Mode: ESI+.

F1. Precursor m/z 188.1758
188.1758	999	C9H22N3O+ precursor
178.0385	25
171.1493	955	C9H19N2O+
170.0631	23
160.0282	53
143.1178	35	C7H15N2O+
131.1180	101	C6H15N2O+
117.1023	26
114.0914	682	C6H12NO+
112.1121	210	C7H14N+
100.0757	217	C5H10NO+
84.9598	32
84.0809	116	C5H10N+
72.0811	326	C4H10N+
72.0448	39	C3H6NO+
Call: N8-Acetylspermidine, C9H21N3O, [M+H]+, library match (level 2). SMILES CC(O)=NCCCCNCCCN Ambiguous: N1-Acetylspermidine (CC(=O)NCCCNCCCCN) fits too. Compound class: Carboximidic acids and derivatives. tR 60 s.

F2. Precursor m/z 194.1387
194.1388	999	C8H20NO4+ precursor
176.1283	361	C8H18NO3+
158.1177	381	C8H16NO2+
141.0912	134	C8H13O2+
140.1071	183	C8H14NO+
128.1071	235	C7H14NO+
123.0804	122	C8H11O+
111.0805	126	C7H11O+
99.0805	248	C6H11O+
97.0649	179	C6H9O+
95.0855	218	C7H11+
93.0700	117	C7H9+
87.0397	115
86.0363	323
85.0649	137	C5H9O+
81.0701	170	C6H9+
81.0337	139	C5H5O+
71.0494	178	C4H7O+
Call: C8H20NO4+; most likely C8H19NO4 as [M+H]+. No structure assigned. Confidence 0.97. tR 64 s.

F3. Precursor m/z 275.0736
275.0742	999	C9H16NaO8+ precursor
257.0628	76	C9H14NaO7+
243.0476	533	C8H12NaO7+
215.0037	34
201.0375	43	C6H10NaO6+
185.0281	37
173.0296	66	C3H9O8+
169.0346	43	C4H9O7+
161.0296	29
155.0192	56	C3H7O7+
143.0194	36	C2H7O7+
133.0345	53
131.0190	31
125.0711	88
119.0190	122
115.0240	44
101.0085	38
85.0287	41	C4H5O2+
Call: C9H16NaO8+; most likely C9H16O8 as [M+Na]+. No structure assigned. Confidence 0.95. tR 82 s.

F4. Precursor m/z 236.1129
236.1130	999	C9H18NO6+ precursor
218.1018	181	C9H16NO5+
200.0918	341	C9H14NO4+
190.1437	248
190.1075	739	C8H16NO4+
182.0814	114	C9H12NO3+
172.0969	274	C8H14NO3+
170.0813	123	C8H12NO3+
154.0863	174	C8H12NO2+
148.0605	104	C5H10NO4+
130.0499	279	C5H8NO3+
126.0916	84	C7H12NO+
102.0549	131	C4H8NO2+
88.0757	158	C4H10NO+
86.0602	104	C4H8NO+
85.0285	111	C4H5O2+
84.0445	361	C4H6NO+
71.0494	993	C4H7O+
Call: C9H18NO6+; most likely C9H17NO6 as [M+H]+. No structure assigned. Class: Carboxylic acids and derivatives. Confidence 0.99. tR 89 s.

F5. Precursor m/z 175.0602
158.0602	200
157.0134	162
150.9914	192
147.0289	495	C5H7O5+
139.0390	166	C7H7O3+
134.9965	239
132.0445	107
130.0652	121
129.0182	962	C5H5O4+
119.0190	134
116.9859	151
113.0234	151	C5H5O3+
111.0441	99	C6H7O2+
105.0034	105
101.0234	999	C4H5O3+
85.0285	170	C4H5O2+
83.0130	140	C4H3O2+
73.0287	408	C3H5O2+
Call: The ion is C7H11O5+. Confidence 1.00. tR 102 s.

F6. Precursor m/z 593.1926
448.3501	24
447.3469	70
217.0706	22
157.0493	22
153.0758	999	C5H13O5+
141.0183	78	C6H5O4+
135.0652	471	C5H11O4+
117.0547	172	C5H9O3+
115.0390	59	C5H7O3+
99.0441	213	C5H7O2+
97.0285	221	C5H5O2+
85.0285	68	C4H5O2+
81.0339	20
73.0287	91	C3H5O2+
71.0494	24
71.0131	24
Call: C21H37O19+; most likely C21H36O19 as [M+H]+. No structure assigned. This ion alone may not settle the call. Confidence 0.84. tR 120 s.

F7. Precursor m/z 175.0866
175.0868	254	C10H11N2O+ precursor
158.0602	999	C10H8NO+
157.0762	336	C10H9N2+
147.0291	38
132.9583	27
132.0444	602	C8H6NO+
130.0652	656	C9H8N+
129.0182	98
101.0234	105
94.0651	46	C6H8N+
85.0285	35
84.0446	37
82.0289	25
73.0286	43
Call: The ion is C10H11N2O+. Possibly formed in the source. Confidence 1.00. tR 121 s.

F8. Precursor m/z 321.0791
321.0794	999	C10H18NaO10+ precursor
185.0421	125	C6H10NaO5+
163.0177	17
159.0266	531	C4H8NaO5+
85.0287	22	C4H5O2+
Call: C10H18NaO10+; most likely C10H18O10 as [M+Na]+. No structure assigned. Confidence 0.93. tR 124 s.

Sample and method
Source: Solanum lycopersicum
MS platform: Q Exactive
Study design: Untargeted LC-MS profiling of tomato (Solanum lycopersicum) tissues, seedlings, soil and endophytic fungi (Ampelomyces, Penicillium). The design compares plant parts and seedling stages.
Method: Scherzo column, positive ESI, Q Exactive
Extract: methanol-water (1:1)
Time: 2 days post planting
Material: Seedling
Dataset: Tomato Endophyte Positive Mode
Keywords: Tomato, Endophyte
Repository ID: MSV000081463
